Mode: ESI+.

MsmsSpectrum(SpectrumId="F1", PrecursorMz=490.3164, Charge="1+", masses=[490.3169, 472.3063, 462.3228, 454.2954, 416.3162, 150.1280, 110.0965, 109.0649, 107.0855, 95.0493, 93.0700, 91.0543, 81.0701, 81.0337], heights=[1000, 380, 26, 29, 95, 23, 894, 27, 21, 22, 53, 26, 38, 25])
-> Ion formula C28H44NO6+; adduct and structure open. Confidence 1.00. Retention 433 s.

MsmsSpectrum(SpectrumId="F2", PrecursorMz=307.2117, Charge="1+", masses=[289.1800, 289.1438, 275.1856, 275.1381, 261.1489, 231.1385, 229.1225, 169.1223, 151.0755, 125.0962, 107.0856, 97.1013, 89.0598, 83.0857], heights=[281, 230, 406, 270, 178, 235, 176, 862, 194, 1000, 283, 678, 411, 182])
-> C15H31O6+; most likely C15H30O6 as [M+H]+. No structure assigned. Confidence 0.99. Retention 433 s.
Possible structures for C15H30O6 [M+H]+ (probability): COCCCCCCCC(=O)OCCOCCOCCO (in silico), p=7%; COC(=O)CCCCCCCOCCOCCOCCO (in silico), p=3%; something else, p=90%

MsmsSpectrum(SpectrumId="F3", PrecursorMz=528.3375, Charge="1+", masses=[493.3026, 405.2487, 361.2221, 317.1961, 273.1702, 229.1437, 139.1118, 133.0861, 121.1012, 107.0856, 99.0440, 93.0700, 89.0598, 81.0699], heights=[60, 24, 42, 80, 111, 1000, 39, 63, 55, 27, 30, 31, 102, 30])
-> Fragments: 273.1702 C14H25O5+, 229.1437 C12H21O4+, 89.0598 C4H9O2+. C24H50NO11+; most likely C24H46O11 as [M+NH4]+. No structure assigned. Confidence 0.92. Retention 434 s.

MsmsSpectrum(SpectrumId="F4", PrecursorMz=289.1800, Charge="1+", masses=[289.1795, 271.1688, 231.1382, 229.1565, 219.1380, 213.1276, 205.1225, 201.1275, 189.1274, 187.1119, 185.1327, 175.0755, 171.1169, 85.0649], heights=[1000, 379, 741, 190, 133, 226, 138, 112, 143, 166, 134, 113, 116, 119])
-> Main product ions: 271.1688 C18H23O2+, 231.1382 C15H19O2+, 213.1276 C15H17O+, 205.1225 C13H17O2+, 189.1274 C13H17O+, 187.1119 C13H15O+. Ion formula C18H25O3+; adduct and structure open. Confidence 1.00. Retention 434 s.

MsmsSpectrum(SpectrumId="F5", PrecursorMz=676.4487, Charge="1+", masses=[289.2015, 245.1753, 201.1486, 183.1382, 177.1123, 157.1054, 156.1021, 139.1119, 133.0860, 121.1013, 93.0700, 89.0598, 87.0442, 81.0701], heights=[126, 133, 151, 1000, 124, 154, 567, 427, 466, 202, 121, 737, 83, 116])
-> Peaks explained: 183.1382 C11H19O2+, 89.0598 C4H9O2+. Ion formula C31H66NO14+; adduct and structure open. Confidence 0.95. Retention 435 s.

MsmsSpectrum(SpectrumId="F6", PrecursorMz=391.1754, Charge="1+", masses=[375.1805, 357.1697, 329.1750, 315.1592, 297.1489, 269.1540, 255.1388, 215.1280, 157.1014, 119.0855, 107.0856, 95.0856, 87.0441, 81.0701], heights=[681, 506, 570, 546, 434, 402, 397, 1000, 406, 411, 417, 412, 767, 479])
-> Fragments: 329.1750 C20H25O4+, 315.1592 C19H23O4+, 215.1280 C11H19O4+, 87.0441 C4H7O2+. Best ion formula, uncertain: C21H27O7+. Confidence 0.75. Retention 437 s.

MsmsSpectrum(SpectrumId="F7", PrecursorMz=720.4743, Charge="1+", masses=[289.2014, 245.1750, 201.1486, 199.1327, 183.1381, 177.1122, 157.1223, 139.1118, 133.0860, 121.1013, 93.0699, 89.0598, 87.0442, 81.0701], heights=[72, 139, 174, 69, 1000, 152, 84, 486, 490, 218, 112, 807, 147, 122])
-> Assigned ions: 183.1381 C11H19O2+, 89.0598 C4H9O2+. C33H70NO15+; most likely C33H66O15 as [M+NH4]+. No structure assigned. Confidence 0.94. Retention 437 s.

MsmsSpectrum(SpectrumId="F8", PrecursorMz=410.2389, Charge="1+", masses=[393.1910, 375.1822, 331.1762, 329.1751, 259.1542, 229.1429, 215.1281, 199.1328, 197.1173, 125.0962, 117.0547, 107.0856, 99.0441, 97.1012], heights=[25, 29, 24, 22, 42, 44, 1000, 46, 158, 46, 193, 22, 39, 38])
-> Peaks explained: 215.1281 C11H19O4+, 117.0547 C5H9O3+. C18H36NO9+; most likely C18H32O9 as [M+NH4]+. No structure assigned. Confidence 0.94. Retention 439 s.

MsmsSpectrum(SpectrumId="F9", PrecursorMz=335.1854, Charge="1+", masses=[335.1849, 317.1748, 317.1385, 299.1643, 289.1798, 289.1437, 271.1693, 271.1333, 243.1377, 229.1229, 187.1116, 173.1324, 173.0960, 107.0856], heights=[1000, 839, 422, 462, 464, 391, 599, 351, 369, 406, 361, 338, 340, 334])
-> Assigned ions: 317.1748 C19H25O4+, 299.1643 C19H23O3+, 289.1798 C18H25O3+, 289.1437 C17H21O4+, 271.1693 C18H23O2+, 229.1229 C15H17O2+. Ion formula C19H27O5+; adduct and structure open. Confidence 1.00. Retention 439 s.

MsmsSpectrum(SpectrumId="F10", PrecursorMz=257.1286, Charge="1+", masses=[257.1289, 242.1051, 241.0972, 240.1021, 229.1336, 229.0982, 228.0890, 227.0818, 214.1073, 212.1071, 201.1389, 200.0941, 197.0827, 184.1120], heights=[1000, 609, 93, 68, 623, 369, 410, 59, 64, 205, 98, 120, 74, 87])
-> Assigned ions: 229.1336 C14H17N2O+, 229.0982 C13H13N2O2+, 212.1071 C14H14NO+, 201.1389 C13H17N2+. Ion formula C15H17N2O2+; adduct and structure open. Confidence 1.00. Retention 440 s.

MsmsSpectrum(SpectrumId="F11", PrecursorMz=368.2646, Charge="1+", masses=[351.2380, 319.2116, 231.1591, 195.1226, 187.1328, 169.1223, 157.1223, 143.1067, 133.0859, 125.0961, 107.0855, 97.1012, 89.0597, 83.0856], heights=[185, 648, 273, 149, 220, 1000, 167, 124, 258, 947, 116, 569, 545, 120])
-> Assigned ions: 319.2116 C16H31O6+, 169.1223 C10H17O2+, 125.0961 C8H13O+, 97.1012 C7H13+. C17H38NO7+; most likely C17H34O7 as [M+NH4]+. No structure assigned. Confidence 1.00. Retention 440 s.

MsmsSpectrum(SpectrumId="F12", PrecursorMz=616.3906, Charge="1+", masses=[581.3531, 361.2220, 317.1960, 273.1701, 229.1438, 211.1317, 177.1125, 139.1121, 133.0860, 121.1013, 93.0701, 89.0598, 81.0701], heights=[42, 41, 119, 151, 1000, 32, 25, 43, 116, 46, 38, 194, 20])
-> Assigned ions: 317.1960 C16H29O6+, 273.1701 C14H25O5+, 229.1438 C12H21O4+, 133.0860 C6H13O3+, 121.1013 C9H13+, 89.0598 C4H9O2+. C28H58NO13+; most likely C28H54O13 as [M+NH4]+. No structure assigned. Confidence 0.97. Retention 441 s.
Possible structures for C28H54O13 [M+NH4]+ (probability): O=C(CCCCCCCCC(=O)OCCOCCOCCOCCOCCO)OCCOCCOCCOCCO (in silico), p=9%; O=C(O)CCCCCCCCC(=O)OCCOCCOCCOCCOCCOCCOCCOCCOCCO (in silico), p=7%; something else, p=84%

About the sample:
Source given for the study: environmental samples
Mass spectrometer: Q Exactive
Preparation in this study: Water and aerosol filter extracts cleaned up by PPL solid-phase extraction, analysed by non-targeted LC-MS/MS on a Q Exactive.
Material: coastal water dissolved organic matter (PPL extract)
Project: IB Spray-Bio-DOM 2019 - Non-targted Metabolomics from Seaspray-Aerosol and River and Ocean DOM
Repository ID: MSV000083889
